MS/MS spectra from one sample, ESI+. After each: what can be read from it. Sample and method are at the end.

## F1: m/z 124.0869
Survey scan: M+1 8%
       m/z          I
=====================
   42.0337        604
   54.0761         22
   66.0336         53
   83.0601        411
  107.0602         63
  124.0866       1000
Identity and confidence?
Composition C6H10N3+; not identified further. (p = 1.00). It comes off at 7.7 min. CE 35.
Fragment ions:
  m/z 124.0866 precursor
  m/z 107.0602 C6H7N2+ loss of NH3
  m/z 83.0601 C4H7N2+ loss of C2H3N
  m/z 66.0336 C4H4N+ loss of C2H6N2
  m/z 42.0337 C2H4N+ loss of C4H6N2

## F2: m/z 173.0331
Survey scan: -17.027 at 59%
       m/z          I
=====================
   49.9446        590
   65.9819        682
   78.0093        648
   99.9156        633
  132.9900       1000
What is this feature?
Unknown. It comes off at 7.7 min. CE 35.

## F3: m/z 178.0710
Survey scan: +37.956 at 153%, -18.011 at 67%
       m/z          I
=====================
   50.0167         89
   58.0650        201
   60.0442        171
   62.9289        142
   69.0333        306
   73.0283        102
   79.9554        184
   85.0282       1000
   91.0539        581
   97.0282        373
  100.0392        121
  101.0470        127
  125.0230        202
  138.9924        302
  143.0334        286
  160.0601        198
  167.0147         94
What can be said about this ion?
Composition C6H12NO5+; not identified further. (p = 0.98). It comes off at 7.7 min. CE 35.
Fragment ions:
  m/z 160.0601 C6H10NO4+ loss of H2O
  m/z 143.0334 C6H7O4+ loss of H2O + NH3
  m/z 125.0230 C6H5O3+ loss of 2 H2O + NH3
  m/z 100.0392 C4H6NO2+ loss of C2H6O3
  m/z 97.0282 C5H5O2+ loss of CH7NO3
  m/z 85.0282 C4H5O2+ loss of C2H7NO3
  m/z 73.0283 C3H5O2+
  m/z 69.0333 C4H5O+
  m/z 60.0442 C2H6NO+
  m/z 58.0650 C3H8N+

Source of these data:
Source: Homo sapiens
MS platform: Thermo Orbitrap Fusion Lumos Tribrid
Study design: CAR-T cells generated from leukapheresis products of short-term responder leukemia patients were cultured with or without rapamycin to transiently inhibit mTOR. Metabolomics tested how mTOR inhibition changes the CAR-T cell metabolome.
Sample metadata: treatment: rapamycin (mTOR inhibitor); method: HILIC positive mode; health: leukemia, short-term responder to CD19 CAR T therapy; material: CAR-T cells; outcome: Short term responders
Title: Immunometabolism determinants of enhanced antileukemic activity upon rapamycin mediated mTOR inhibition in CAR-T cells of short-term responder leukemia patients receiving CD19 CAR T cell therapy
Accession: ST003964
